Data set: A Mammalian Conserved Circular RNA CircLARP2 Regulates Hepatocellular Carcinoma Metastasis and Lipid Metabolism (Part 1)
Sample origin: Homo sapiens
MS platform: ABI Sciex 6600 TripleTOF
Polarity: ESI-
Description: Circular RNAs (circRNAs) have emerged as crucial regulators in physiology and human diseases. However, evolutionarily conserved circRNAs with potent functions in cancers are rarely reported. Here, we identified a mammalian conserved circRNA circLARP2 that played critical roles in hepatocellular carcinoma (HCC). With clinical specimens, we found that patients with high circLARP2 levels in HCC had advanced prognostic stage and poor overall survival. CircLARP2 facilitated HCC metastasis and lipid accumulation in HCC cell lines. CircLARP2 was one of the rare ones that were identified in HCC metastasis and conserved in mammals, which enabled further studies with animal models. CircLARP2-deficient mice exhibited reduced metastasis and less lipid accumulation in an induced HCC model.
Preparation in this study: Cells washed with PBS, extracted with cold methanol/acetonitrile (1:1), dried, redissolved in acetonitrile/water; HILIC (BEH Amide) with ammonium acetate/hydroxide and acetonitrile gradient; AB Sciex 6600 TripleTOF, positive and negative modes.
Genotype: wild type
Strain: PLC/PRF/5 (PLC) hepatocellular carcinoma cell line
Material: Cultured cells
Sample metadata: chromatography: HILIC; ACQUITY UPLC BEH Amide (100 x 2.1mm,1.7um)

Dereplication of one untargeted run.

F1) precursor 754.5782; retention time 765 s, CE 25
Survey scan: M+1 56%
78.9582 (1), 140.0111 (1), 196.0383 (1), 281.2496 (4), 307.2652 (10, C20H35O2-), 309.2807 (9, C20H37O2-), 335.2968 (100, C22H39O2-), 418.2742 (3), 436.2847 (8, C21H43NO6P-), 754.5788 (20, C43H81NO7P- (precursor))
Annotation: The ion is C43H81NO7P-. Class: Glycerophospholipids. Estimated probability 0.98.

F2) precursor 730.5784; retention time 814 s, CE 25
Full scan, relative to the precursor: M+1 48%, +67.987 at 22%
78.9443 (1), 95.0453 (1), 140.0114 (2), 167.8179 (1), 255.2337 (100, C16H31O2-), 281.2492 (8, C18H33O2-), 283.2650 (12, C18H35O2-), 311.2969 (11, C20H39O2-), 474.3369 (3), 492.3469 (7, C25H51NO6P-), 730.5781 (21, C41H81NO7P- (precursor))
Annotation: The ion is C41H81NO7P-. Estimated probability 0.98.

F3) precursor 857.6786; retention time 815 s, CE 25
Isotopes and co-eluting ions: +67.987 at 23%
78.9581 (8), 82.9851 (2), 168.0426 (25, C4H11NO4P-), 764.9323 (2), 797.6566 (100, C46H90N2O6P- loss of C2H4O2)
Annotation: Fragments are those of a sphingomyelin. Mass fits SM 42:2;O2, C47H93N2O6P, as [M+HCOO]-. Only the total of carbons and double bonds is known.

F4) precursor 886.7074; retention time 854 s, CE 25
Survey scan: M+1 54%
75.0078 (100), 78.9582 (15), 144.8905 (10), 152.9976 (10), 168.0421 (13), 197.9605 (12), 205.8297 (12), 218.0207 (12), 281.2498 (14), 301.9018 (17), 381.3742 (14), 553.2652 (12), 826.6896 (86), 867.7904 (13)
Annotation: No confident match or formula.

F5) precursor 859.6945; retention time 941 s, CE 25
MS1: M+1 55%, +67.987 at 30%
78.9582 (9), 168.0429 (20, C4H11NO4P-), 194.1774 (5), 255.2342 (13, C16H31O2-), 281.2483 (6), 396.3923 (8), 651.2367 (5), 750.3955 (6), 799.6736 (100, C46H92N2O6P- loss of C2H4O2)
Annotation: Level 3: SM 42:1;O2 | C47H95N2O6P | [M+HCOO]-. Sum composition; the individual chains are not resolved.

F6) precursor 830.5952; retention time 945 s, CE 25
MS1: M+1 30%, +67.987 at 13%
81.9524 (8), 256.9206 (8), 279.2337 (9, C18H31O2-), 281.2495 (100, C18H33O2-), 283.2646 (9, C18H35O2-), 314.2954 (9), 389.3810 (8, C27H49O-), 415.7126 (9), 441.2462 (9), 458.3867 (8, C26H52NO5-), 770.5743 (23, C43H81NO8P- loss of C2H4O2)
Annotation: Lipid: PC 18:1_18:1 (C44H84NO8P, [M+HCOO]-).

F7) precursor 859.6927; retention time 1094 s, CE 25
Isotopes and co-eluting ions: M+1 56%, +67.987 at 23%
146.9026 (20), 168.0433 (33, C4H11NO4P-), 236.2610 (18), 258.0389 (18, C6H13NO8P-), 799.6675 (100)
Annotation: sphingomyelin; SM 42:1;O2; C47H95N2O6P; [M+HCOO]-. Sum composition; the individual chains are not resolved.
